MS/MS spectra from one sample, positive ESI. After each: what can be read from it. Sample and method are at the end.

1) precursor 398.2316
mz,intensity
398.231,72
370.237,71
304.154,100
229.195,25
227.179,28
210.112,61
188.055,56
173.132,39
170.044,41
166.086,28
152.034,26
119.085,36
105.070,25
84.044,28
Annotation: Likely formula C24H31NO4 ([M+H]+, ion C24H32NO4+). RT = 347 s.
Candidates for C24H31NO4 [M+H]+, with the chance of each: 0.10 Altercrasin E, CC=CC1C=C2C=CC3CC(C)CCC3C2(C)C(=O)C12C(=O)NC(C(C)O)C2=O | 0.10 CC=CC=CC1C=CC2CC(C)C=CC2C1(C)C(O)=C1C(=O)NC(C(C)O)C1=O (in silico) | 0.80 something else
Fragment ions: 398.231 C24H32NO4+ (precursor) | 370.237 C23H32NO3+ (CO lost) | 304.154 C17H22NO4+ (C7H10 lost) | 229.195 C17H25+ (C7H7NO4 lost) | 227.179 C17H23+ (C7H9NO4 lost) | 210.112 C11H16NO3+ (C13H16O lost) | 173.132 C13H17+ | 170.044 C7H8NO4+ | 166.086 C9H12NO2+ | 152.034 C7H6NO3+ | 119.085 C9H11+ | 105.070 C8H9+ | 84.044 C4H6NO+

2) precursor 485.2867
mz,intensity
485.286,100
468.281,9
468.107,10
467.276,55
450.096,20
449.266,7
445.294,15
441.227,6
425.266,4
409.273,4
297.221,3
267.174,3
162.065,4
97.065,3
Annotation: Likely formula C27H42O6 ([M+Na]+, ion C27H42NaO6+). RT = 338 s.
Candidates for C27H42O6 [M+Na]+, with the chance of each: 0.07 3-dehydroecdysone, CC(C(O)CCC(C)(C)O)C1CCC2(O)C3=CC(=O)C4CC(=O)C(O)CC4(C)C3CCC12C | 0.07 shidasterone, CC1(C)CCC(C(C)(O)C2CCC3(O)C4=CC(=O)C5CC(O)C(O)CC5(C)C4CCC23C)O1 | 0.04 CC(C(O)CCC(C)(O)C=O)C1CCC2(O)C3=CC(=O)C4CC(O)CCC4(C)C3CCC12C | 0.82 something else
Fragment ions: 485.286 C27H42NaO6+ (precursor) | 467.276 C27H40NaO5+ (H2O lost) | 445.294 C27H41O5+ (HNaO lost) | 425.266 C25H38NaO4+ (C2H4O2 lost) | 409.273 C27H37O3+ (H5NaO3 lost) | 297.221 C21H29O+ (C6H13NaO5 lost) | 267.174 C19H23O+ | 97.065 C6H9O+

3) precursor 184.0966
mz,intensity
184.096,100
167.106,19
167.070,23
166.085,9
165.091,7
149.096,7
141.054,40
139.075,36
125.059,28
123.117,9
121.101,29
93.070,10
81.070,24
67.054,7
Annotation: Likely formula C9H13NO3 ([M+H]+, ion C9H14NO3+). RT = 351 s.
Candidates for C9H13NO3 [M+H]+, with the chance of each: 0.19 3-Aipta, CC(=O)C1=C(O)C(C(C)C)NC1=O | 0.81 something else
Fragment ions: 184.096 C9H14NO3+ (precursor) | 167.070 C9H11O3+ (NH3 lost) | 166.085 C9H12NO2+ (H2O lost) | 141.054 C7H9O3+ (C2H5N lost) | 139.075 C8H11O2+ (CH3NO lost) | 125.059 C7H9O2+ (C2H5NO lost) | 93.070 C7H9+ (C2H5NO3 lost) | 81.070 C6H9+ (C3H5NO3 lost) | 67.054 C5H7+ (C4H7NO3 lost)

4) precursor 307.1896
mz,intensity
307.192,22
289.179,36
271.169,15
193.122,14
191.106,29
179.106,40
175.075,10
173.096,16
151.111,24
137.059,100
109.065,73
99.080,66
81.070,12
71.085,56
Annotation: Ion formula C18H27O4+; adduct and structure open. RT = 335 s.
Fragment ions: 307.192 C18H27O4+ (precursor) | 289.179 C18H25O3+ (H2O lost) | 271.169 C18H23O2+ (2 H2O lost) | 193.122 C12H17O2+ (C6H10O2 lost) | 191.106 C12H15O2+ (C6H12O2 lost) | 179.106 C11H15O2+ (C7H12O2 lost) | 175.075 C11H11O2+ (C7H16O2 lost) | 173.096 C12H13O+ (C6H14O3 lost) | 151.111 C10H15O+ (C8H12O3 lost) | 137.059 C8H9O2+ (C10H18O2 lost) | 109.065 C7H9O+ (C11H18O3 lost) | 99.080 C6H11O+ | 81.070 C6H9+ | 71.085 C5H11+

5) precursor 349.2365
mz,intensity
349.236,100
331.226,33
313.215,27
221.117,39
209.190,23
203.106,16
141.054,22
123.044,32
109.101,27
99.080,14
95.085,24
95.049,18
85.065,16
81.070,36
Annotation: Ion formula C21H33O4+; adduct and structure open. Class: Prenol lipids. RT = 333 s.
Fragment ions: 349.236 C21H33O4+ (precursor) | 331.226 C21H31O3+ (H2O lost) | 313.215 C21H29O2+ (2 H2O lost) | 221.117 C13H17O3+ (C8H16O lost) | 209.190 C14H25O+ (C7H8O3 lost) | 203.106 C13H15O2+ (C8H18O2 lost) | 141.054 C7H9O3+ | 123.044 C7H7O2+ | 109.101 C8H13+ | 99.080 C6H11O+ | 95.085 C7H11+ | 95.049 C6H7O+ | 85.065 C5H9O+ | 81.070 C6H9+

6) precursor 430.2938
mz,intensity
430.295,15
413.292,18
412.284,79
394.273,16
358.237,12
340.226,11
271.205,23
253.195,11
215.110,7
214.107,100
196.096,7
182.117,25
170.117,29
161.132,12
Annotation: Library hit: CCC(C)c1c(O)c(C(=O)C2C3C(C)CC(C)CC3C=CC2C2(C)OC2C)c(O)n1C; C26H39NO4; [M+H]+. RT = 353 s.
Fragment ions: 430.295 C26H40NO4+ (precursor) | 412.284 C26H38NO3+ (H2O lost) | 394.273 C26H36NO2+ (2 H2O lost) | 358.237 C22H32NO3+ (C4H8O lost) | 340.226 C22H30NO2+ (C4H10O2 lost) | 214.107 C10H16NO4+ | 196.096 C10H14NO3+ | 182.117 C10H16NO2+ | 170.117 C9H16NO2+ | 161.132 C12H17+

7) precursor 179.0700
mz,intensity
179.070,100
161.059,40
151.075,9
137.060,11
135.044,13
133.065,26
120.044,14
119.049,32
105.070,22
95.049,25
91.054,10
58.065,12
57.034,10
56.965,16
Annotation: Ion formula C10H11O3+; adduct and structure open. RT = 331 s.
Fragment ions: 179.070 C10H11O3+ (precursor) | 161.059 C10H9O2+ (H2O lost) | 151.075 C9H11O2+ (CO lost) | 137.060 C8H9O2+ (C2H2O lost) | 135.044 C8H7O2+ (C2H4O lost) | 133.065 C9H9O+ (CH2O2 lost) | 119.049 C8H7O+ (C2H4O2 lost) | 105.070 C8H9+ (C2H2O3 lost) | 95.049 C6H7O+ (C4H4O2 lost) | 91.054 C7H7+ (C3H4O3 lost) | 57.034 C3H5O+ (C7H6O2 lost)

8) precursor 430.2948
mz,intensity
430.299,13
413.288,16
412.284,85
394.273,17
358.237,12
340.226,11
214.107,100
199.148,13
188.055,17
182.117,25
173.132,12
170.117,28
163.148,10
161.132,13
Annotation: Level 3: C26H39NO4 | [M+H]+ | CCC(C)c1c(O)c(C(=O)C2C3C(C)CC(C)CC3C=CC2C2(C)OC2C)c(O)n1C or isomer. RT = 337 s.
Fragment ions: 430.299 C26H40NO4+ (precursor) | 412.284 C26H38NO3+ (H2O lost) | 394.273 C26H36NO2+ (2 H2O lost) | 358.237 C22H32NO3+ (C4H8O lost) | 340.226 C22H30NO2+ (C4H10O2 lost) | 214.107 C10H16NO4+ | 182.117 C10H16NO2+ | 170.117 C9H16NO2+ | 163.148 C12H19+ | 161.132 C12H17+

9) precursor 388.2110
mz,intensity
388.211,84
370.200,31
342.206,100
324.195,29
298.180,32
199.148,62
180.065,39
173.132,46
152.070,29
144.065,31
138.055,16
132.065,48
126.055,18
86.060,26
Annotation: Ion formula C22H30NO5+; adduct and structure open. RT = 347 s.
Fragment ions: 388.211 C22H30NO5+ (precursor) | 370.200 C22H28NO4+ (H2O lost) | 342.206 C21H28NO3+ (CH2O2 lost) | 324.195 C21H26NO2+ (CH2O2 + H2O lost) | 298.180 C19H24NO2+ (C3H6O3 lost) | 199.148 C15H19+ (C7H11NO5 lost) | 180.065 C9H10NO3+ | 173.132 C13H17+ | 152.070 C8H10NO2+ | 144.065 C6H10NO3+ | 138.055 C7H8NO2+ | 132.065 C5H10NO3+ | 126.055 C6H8NO2+ | 86.060 C4H8NO+

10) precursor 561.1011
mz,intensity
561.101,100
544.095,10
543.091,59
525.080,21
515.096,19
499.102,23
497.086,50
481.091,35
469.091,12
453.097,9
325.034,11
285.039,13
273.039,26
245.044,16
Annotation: Ion formula C29H21O12+; adduct and structure open. RT = 347 s.
Fragment ions: 561.101 C29H21O12+ (precursor) | 543.091 C29H19O11+ (H2O lost) | 525.080 C29H17O10+ (2 H2O lost) | 515.096 C28H19O10+ (CH2O2 lost) | 499.102 C28H19O9+ (CH2O3 lost) | 497.086 C28H17O9+ (CH2O2 + H2O lost) | 481.091 C28H17O8+ (CH4O4 lost) | 469.091 C27H17O8+ (C2H4O4 lost) | 453.097 C27H17O7+ (C2H4O5 lost) | 325.034 C17H9O7+ | 285.039 C15H9O6+ | 273.039 C14H9O6+ | 245.044 C13H9O5+

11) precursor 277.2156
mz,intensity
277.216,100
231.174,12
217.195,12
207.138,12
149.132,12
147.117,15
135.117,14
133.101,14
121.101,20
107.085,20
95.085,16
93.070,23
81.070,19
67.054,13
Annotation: Ion formula C18H29O2+; adduct and structure open. RT = 335 s.
Fragment ions: 277.216 C18H29O2+ (precursor) | 231.174 C16H23O+ (C2H6O lost) | 217.195 C16H25+ (C2H4O2 lost) | 207.138 C13H19O2+ (C5H10 lost) | 149.132 C11H17+ (C7H12O2 lost) | 147.117 C11H15+ (C7H14O2 lost) | 135.117 C10H15+ (C8H14O2 lost) | 133.101 C10H13+ (C8H16O2 lost) | 107.085 C8H11+ (C10H18O2 lost) | 95.085 C7H11+ (C11H18O2 lost) | 93.070 C7H9+ (C11H20O2 lost) | 81.070 C6H9+ (C12H20O2 lost) | 67.054 C5H7+

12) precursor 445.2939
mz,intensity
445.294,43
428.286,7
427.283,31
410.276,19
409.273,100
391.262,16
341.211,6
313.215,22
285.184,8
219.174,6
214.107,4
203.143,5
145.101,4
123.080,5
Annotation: Ion formula C27H41O5+; adduct and structure open. RT = 351 s.
Fragment ions: 445.294 C27H41O5+ (precursor) | 427.283 C27H39O4+ (H2O lost) | 409.273 C27H37O3+ (2 H2O lost) | 391.262 C27H35O2+ (3 H2O lost) | 341.211 C22H29O3+ (C5H12O2 lost) | 313.215 C21H29O2+ (C6H12O3 lost) | 285.184 C19H25O2+ (C8H16O3 lost) | 219.174 C15H23O+ | 203.143 C14H19O+ | 123.080 C8H11O+

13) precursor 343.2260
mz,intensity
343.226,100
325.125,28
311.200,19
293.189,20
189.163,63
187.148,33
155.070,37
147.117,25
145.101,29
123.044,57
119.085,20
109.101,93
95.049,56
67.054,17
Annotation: Ion formula C22H31O3+; adduct and structure open. Class: Prenol lipids. RT = 350 s.
Fragment ions: 343.226 C22H31O3+ (precursor) | 311.200 C21H27O2+ (CH4O lost) | 293.189 C21H25O+ (CH6O2 lost) | 189.163 C14H21+ (C8H10O3 lost) | 187.148 C14H19+ (C8H12O3 lost) | 155.070 C8H11O3+ (C14H20 lost) | 147.117 C11H15+ (C11H16O3 lost) | 145.101 C11H13+ (C11H18O3 lost) | 123.044 C7H7O2+ | 119.085 C9H11+ | 109.101 C8H13+ | 95.049 C6H7O+ | 67.054 C5H7+

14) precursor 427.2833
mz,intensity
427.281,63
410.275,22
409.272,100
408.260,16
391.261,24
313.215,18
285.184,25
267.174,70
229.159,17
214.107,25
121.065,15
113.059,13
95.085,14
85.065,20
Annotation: Ion formula C27H39O4+; adduct and structure open. RT = 353 s.
Fragment ions: 427.281 C27H39O4+ (precursor) | 409.272 C27H37O3+ (H2O lost) | 391.261 C27H35O2+ (2 H2O lost) | 313.215 C21H29O2+ (C6H10O2 lost) | 285.184 C19H25O2+ (C8H14O2 lost) | 267.174 C19H23O+ (C8H16O3 lost) | 229.159 C16H21O+ (C11H18O3 lost) | 121.065 C8H9O+ | 113.059 C6H9O2+ | 95.085 C7H11+ | 85.065 C5H9O+

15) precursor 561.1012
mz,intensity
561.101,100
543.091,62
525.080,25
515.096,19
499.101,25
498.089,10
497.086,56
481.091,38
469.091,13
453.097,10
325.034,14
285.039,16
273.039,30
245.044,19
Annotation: Ion formula C29H21O12+; adduct and structure open. RT = 336 s.
Fragment ions: 561.101 C29H21O12+ (precursor) | 543.091 C29H19O11+ (H2O lost) | 525.080 C29H17O10+ (2 H2O lost) | 515.096 C28H19O10+ (CH2O2 lost) | 499.101 C28H19O9+ (CH2O3 lost) | 497.086 C28H17O9+ (CH2O2 + H2O lost) | 481.091 C28H17O8+ (CH4O4 lost) | 469.091 C27H17O8+ (C2H4O4 lost) | 453.097 C27H17O7+ (C2H4O5 lost) | 325.034 C17H9O7+ | 285.039 C15H9O6+ | 273.039 C14H9O6+ | 245.044 C13H9O5+

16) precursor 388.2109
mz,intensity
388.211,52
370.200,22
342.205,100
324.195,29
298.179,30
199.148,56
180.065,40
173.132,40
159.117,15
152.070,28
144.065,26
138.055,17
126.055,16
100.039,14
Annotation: Likely formula C22H29NO5 ([M+H]+, ion C22H30NO5+). RT = 336 s.
Fragment ions: 388.211 C22H30NO5+ (precursor) | 370.200 C22H28NO4+ (H2O lost) | 342.205 C21H28NO3+ (CH2O2 lost) | 324.195 C21H26NO2+ (CH2O2 + H2O lost) | 298.179 C19H24NO2+ (C3H6O3 lost) | 199.148 C15H19+ (C7H11NO5 lost) | 180.065 C9H10NO3+ | 173.132 C13H17+ | 159.117 C12H15+ | 152.070 C8H10NO2+ | 144.065 C6H10NO3+ | 138.055 C7H8NO2+ | 126.055 C6H8NO2+ | 100.039 C4H6NO2+

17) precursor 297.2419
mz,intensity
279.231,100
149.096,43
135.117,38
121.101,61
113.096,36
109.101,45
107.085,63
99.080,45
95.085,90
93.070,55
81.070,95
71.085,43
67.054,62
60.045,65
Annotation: Ion formula C18H33O3+; adduct and structure open. RT = 344 s.
Fragment ions: 279.231 C18H31O2+ (H2O lost) | 149.096 C10H13O+ (C8H20O2 lost) | 135.117 C10H15+ (C8H18O3 lost) | 113.096 C7H13O+ (C11H20O2 lost) | 109.101 C8H13+ (C10H20O3 lost) | 107.085 C8H11+ (C10H22O3 lost) | 99.080 C6H11O+ (C12H22O2 lost) | 95.085 C7H11+ | 93.070 C7H9+ | 81.070 C6H9+ | 71.085 C5H11+ | 67.054 C5H7+

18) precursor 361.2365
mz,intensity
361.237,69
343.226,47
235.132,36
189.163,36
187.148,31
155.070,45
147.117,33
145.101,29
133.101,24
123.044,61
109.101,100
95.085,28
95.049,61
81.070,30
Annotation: Ion formula C22H33O4+; adduct and structure open. Class: Prenol lipids. RT = 336 s.
Fragment ions: 361.237 C22H33O4+ (precursor) | 343.226 C22H31O3+ (H2O lost) | 235.132 C14H19O3+ (C8H14O lost) | 189.163 C14H21+ (C8H12O4 lost) | 187.148 C14H19+ (C8H14O4 lost) | 155.070 C8H11O3+ | 147.117 C11H15+ | 145.101 C11H13+ | 133.101 C10H13+ | 123.044 C7H7O2+ | 109.101 C8H13+ | 95.085 C7H11+ | 95.049 C6H7O+ | 81.070 C6H9+

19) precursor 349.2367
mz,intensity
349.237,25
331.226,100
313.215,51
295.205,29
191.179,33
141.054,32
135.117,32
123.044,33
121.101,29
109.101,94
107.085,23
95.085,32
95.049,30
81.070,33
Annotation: Likely formula C21H32O4 ([M+H]+, ion C21H33O4+). Class: Prenol lipids. RT = 354 s.
Fragment ions: 349.237 C21H33O4+ (precursor) | 331.226 C21H31O3+ (H2O lost) | 313.215 C21H29O2+ (2 H2O lost) | 295.205 C21H27O+ (3 H2O lost) | 191.179 C14H23+ (C7H10O4 lost) | 141.054 C7H9O3+ | 135.117 C10H15+ | 123.044 C7H7O2+ | 109.101 C8H13+ | 107.085 C8H11+ | 95.085 C7H11+ | 95.049 C6H7O+ | 81.070 C6H9+

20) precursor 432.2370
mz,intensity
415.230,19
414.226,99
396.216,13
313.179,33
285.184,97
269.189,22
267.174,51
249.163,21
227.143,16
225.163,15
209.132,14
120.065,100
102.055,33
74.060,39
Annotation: Likely formula C24H33NO6 ([M+H]+, ion C24H34NO6+). RT = 329 s.
Fragment ions: 414.226 C24H32NO5+ (H2O lost) | 396.216 C24H30NO4+ (2 H2O lost) | 313.179 C20H25O3+ (C4H9NO3 lost) | 285.184 C19H25O2+ (C5H9NO4 lost) | 269.189 C19H25O+ (C5H9NO5 lost) | 267.174 C19H23O+ (C5H11NO5 lost) | 249.163 C19H21+ (C5H13NO6 lost) | 227.143 C16H19O+ | 225.163 C17H21+ | 209.132 C16H17+ | 120.065 C4H10NO3+ | 102.055 C4H8NO2+ | 74.060 C3H8NO+

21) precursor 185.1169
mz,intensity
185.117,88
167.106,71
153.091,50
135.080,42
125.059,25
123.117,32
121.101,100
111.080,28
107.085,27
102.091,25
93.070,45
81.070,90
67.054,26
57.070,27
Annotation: Likely formula C10H16O3 ([M+H]+, ion C10H17O3+). RT = 341 s.
Fragment ions: 185.117 C10H17O3+ (precursor) | 167.106 C10H15O2+ (H2O lost) | 153.091 C9H13O2+ (CH4O lost) | 135.080 C9H11O+ (CH6O2 lost) | 125.059 C7H9O2+ (C3H8O lost) | 123.117 C9H15+ (CH2O3 lost) | 111.080 C7H11O+ (C3H6O2 lost) | 107.085 C8H11+ (C2H6O3 lost) | 93.070 C7H9+ (C3H8O3 lost) | 81.070 C6H9+ (C4H8O3 lost) | 67.054 C5H7+ (C5H10O3 lost) | 57.070 C4H9+ (C6H8O3 lost)

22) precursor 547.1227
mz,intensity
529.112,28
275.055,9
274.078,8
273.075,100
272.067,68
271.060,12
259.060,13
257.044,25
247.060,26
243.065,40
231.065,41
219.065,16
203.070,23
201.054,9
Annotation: Likely formula C29H22O11 ([M+H]+, ion C29H23O11+). RT = 335 s.
Fragment ions: 529.112 C29H21O10+ (H2O lost) | 275.055 C14H11O6+ | 273.075 C15H13O5+ | 272.067 C15H12O5+• | 271.060 C15H11O5+ | 259.060 C14H11O5+ | 257.044 C14H9O5+ | 247.060 C13H11O5+ | 243.065 C14H11O4+ | 231.065 C13H11O4+ | 219.065 C12H11O4+ | 203.070 C12H11O3+ | 201.054 C12H9O3+

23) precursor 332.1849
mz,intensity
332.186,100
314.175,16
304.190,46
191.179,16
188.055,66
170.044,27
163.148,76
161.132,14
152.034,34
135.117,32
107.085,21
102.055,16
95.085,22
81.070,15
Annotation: Ion formula C19H26NO4+; adduct and structure open. RT = 341 s.
Fragment ions: 332.186 C19H26NO4+ (precursor) | 314.175 C19H24NO3+ (H2O lost) | 304.190 C18H26NO3+ (CO lost) | 191.179 C14H23+ (C5H3NO4 lost) | 170.044 C7H8NO4+ (C12H18 lost) | 163.148 C12H19+ (C7H7NO4 lost) | 161.132 C12H17+ (C7H9NO4 lost) | 152.034 C7H6NO3+ (C12H20O lost) | 135.117 C10H15+ (C9H11NO4 lost) | 107.085 C8H11+ | 102.055 C4H8NO2+ | 95.085 C7H11+ | 81.070 C6H9+

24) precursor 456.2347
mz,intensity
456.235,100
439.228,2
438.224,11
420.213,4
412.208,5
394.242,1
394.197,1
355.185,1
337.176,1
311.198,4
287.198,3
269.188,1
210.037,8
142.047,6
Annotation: Likely formula C24H35NO6 ([M+Na]+, ion C24H35NNaO6+). RT = 328 s.
Fragment ions: 456.235 C24H35NNaO6+ (precursor) | 438.224 C24H33NNaO5+ (H2O lost) | 412.208 C22H31NNaO5+ (C2H4O lost) | 337.176 C20H26NaO3+ (C4H9NO3 lost) | 311.198 C19H28NaO2+ (C5H7NO4 lost) | 287.198 C17H28NaO2+ (C7H7NO4 lost) | 269.188 C17H26NaO+ (C7H9NO5 lost) | 210.037 C7H9NNaO5+ | 142.047 C4H9NNaO3+

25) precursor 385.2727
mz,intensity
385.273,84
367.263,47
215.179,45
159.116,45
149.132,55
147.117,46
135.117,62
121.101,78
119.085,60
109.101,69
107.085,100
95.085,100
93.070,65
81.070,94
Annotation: Ion formula C25H37O3+; adduct and structure open. RT = 344 s.
Fragment ions: 385.273 C25H37O3+ (precursor) | 367.263 C25H35O2+ (H2O lost) | 215.179 C16H23+ (C9H14O3 lost) | 159.116 C12H15+ | 149.132 C11H17+ | 147.117 C11H15+ | 135.117 C10H15+ | 119.085 C9H11+ | 109.101 C8H13+ | 107.085 C8H11+ | 95.085 C7H11+ | 93.070 C7H9+ | 81.070 C6H9+

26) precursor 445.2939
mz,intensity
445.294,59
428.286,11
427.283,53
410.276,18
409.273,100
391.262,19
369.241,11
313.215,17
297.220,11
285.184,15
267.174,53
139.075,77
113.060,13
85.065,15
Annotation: Ion formula C27H41O5+; adduct and structure open. RT = 341 s.
Fragment ions: 445.294 C27H41O5+ (precursor) | 427.283 C27H39O4+ (H2O lost) | 409.273 C27H37O3+ (2 H2O lost) | 391.262 C27H35O2+ (3 H2O lost) | 369.241 C24H33O3+ (C3H8O2 lost) | 313.215 C21H29O2+ (C6H12O3 lost) | 297.220 C21H29O+ (C6H12O4 lost) | 285.184 C19H25O2+ (C8H16O3 lost) | 267.174 C19H23O+ (C8H18O4 lost) | 139.075 C8H11O2+ | 113.060 C6H9O2+ | 85.065 C5H9O+

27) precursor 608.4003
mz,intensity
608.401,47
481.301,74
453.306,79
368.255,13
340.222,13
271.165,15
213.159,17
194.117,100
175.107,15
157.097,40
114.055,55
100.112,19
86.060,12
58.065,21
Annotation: Likely formula C31H53N5O7 ([M+H]+, ion C31H54N5O7+). Class: Peptidomimetics. RT = 346 s.
Candidates for C31H53N5O7 [M+H]+, with the chance of each: 0.07 CCC(C)C1NC(=O)C2CCCN2C(=O)C(C(C)CC)OC(=O)CCNC(=O)C(C)N(C)C(=O)C(C(C)CC)N(C)C1=O | 0.06 CCC(C)C1N=C(O)C2CCCN2C(=O)C(CC(C)C)OC(=O)CCN=C(O)C(C)N(C)C(=O)C(C(C)CC)N(C)C1=O | 0.87 something else
Fragment ions: 608.401 C31H54N5O7+ (precursor) | 481.301 C24H41N4O6+ (C7H13NO lost) | 453.306 C23H41N4O5+ (C8H13NO2 lost) | 340.222 C17H30N3O4+ | 271.165 C13H23N2O4+ | 213.159 C11H21N2O2+ | 194.117 C11H16NO2+ | 175.107 C7H15N2O3+ | 157.097 C7H13N2O2+ | 114.055 C5H8NO2+ | 100.112 C6H14N+ | 86.060 C4H8NO+ | 58.065 C3H8N+

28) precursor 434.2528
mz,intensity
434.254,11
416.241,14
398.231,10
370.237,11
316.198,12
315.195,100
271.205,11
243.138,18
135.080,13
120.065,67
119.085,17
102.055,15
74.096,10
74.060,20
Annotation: Likely formula C24H35NO6 ([M+H]+, ion C24H36NO6+). RT = 340 s.
Fragment ions: 434.254 C24H36NO6+ (precursor) | 398.231 C24H32NO4+ (2 H2O lost) | 370.237 C23H32NO3+ (CH2O2 + H2O lost) | 315.195 C20H27O3+ (C4H9NO3 lost) | 271.205 C19H27O+ (C5H9NO5 lost) | 243.138 C16H19O2+ (C8H17NO4 lost) | 135.080 C9H11O+ | 120.065 C4H10NO3+ | 119.085 C9H11+ | 102.055 C4H8NO2+ | 74.096 C4H12N+ | 74.060 C3H8NO+

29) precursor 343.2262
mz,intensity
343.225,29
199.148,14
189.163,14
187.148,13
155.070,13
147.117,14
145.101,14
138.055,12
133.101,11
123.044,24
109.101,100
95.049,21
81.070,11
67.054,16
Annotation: Ion formula C22H31O3+; adduct and structure open. Class: Prenol lipids. RT = 329 s.
Fragment ions: 343.225 C22H31O3+ (precursor) | 199.148 C15H19+ (C7H12O3 lost) | 189.163 C14H21+ (C8H10O3 lost) | 187.148 C14H19+ (C8H12O3 lost) | 155.070 C8H11O3+ (C14H20 lost) | 147.117 C11H15+ (C11H16O3 lost) | 145.101 C11H13+ (C11H18O3 lost) | 133.101 C10H13+ | 123.044 C7H7O2+ | 109.101 C8H13+ | 95.049 C6H7O+ | 81.070 C6H9+ | 67.054 C5H7+

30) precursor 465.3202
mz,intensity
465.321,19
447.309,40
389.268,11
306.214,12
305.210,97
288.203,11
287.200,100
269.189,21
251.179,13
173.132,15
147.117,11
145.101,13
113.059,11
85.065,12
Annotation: Ion formula C27H45O6+; adduct and structure open. Class: Steroids and steroid derivatives. RT = 327 s.
Fragment ions: 465.321 C27H45O6+ (precursor) | 447.309 C27H43O5+ (H2O lost) | 389.268 C24H37O4+ (C3H8O2 lost) | 305.210 C19H29O3+ (C8H16O3 lost) | 287.200 C19H27O2+ (C8H18O4 lost) | 251.179 C19H23+ | 173.132 C13H17+ | 147.117 C11H15+ | 145.101 C11H13+ | 113.059 C6H9O2+ | 85.065 C5H9O+

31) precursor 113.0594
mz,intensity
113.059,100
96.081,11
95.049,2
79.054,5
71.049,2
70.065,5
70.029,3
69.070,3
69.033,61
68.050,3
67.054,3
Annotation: Ion formula C6H9O2+; adduct and structure open. Possibly formed in the source. RT = 350 s.
Fragment ions: 113.059 C6H9O2+ (precursor) | 69.070 C5H9+ (CO2 lost) | 69.033 C4H5O+ (C2H4O lost) | 67.054 C5H7+ (CH2O2 lost)

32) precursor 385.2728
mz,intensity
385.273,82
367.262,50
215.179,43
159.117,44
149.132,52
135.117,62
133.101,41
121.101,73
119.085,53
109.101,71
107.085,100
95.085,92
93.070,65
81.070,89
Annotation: Ion formula C25H37O3+; adduct and structure open. Class: Prenol lipids. RT = 333 s.
Fragment ions: 385.273 C25H37O3+ (precursor) | 367.262 C25H35O2+ (H2O lost) | 215.179 C16H23+ (C9H14O3 lost) | 159.117 C12H15+ | 149.132 C11H17+ | 135.117 C10H15+ | 133.101 C10H13+ | 119.085 C9H11+ | 109.101 C8H13+ | 107.085 C8H11+ | 95.085 C7H11+ | 93.070 C7H9+ | 81.070 C6H9+

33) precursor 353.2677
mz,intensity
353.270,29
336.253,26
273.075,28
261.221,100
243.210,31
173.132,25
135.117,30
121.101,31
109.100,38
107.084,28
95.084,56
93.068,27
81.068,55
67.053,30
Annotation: Lipid MG 18:3 (C21H36O4, [M+H]+); chains and positions are not fixed. RT = 330 s.
Fragment ions: 353.270 C21H37O4+ (precursor) | 261.221 C18H29O+ (C3H8O3 lost) | 243.210 C18H27+ (C3H10O4 lost) | 173.132 C13H17+ (C8H20O4 lost) | 135.117 C10H15+

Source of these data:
Organism: Alternaria
Acquired on: Q Exactive
Preparation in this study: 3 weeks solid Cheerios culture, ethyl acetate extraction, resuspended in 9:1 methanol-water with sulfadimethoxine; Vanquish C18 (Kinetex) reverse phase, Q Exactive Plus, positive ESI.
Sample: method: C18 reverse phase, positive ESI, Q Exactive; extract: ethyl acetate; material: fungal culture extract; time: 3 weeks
Title: Chemical and Genetic Fungal Diversity
Keywords: LCMS, ALTERNARIA
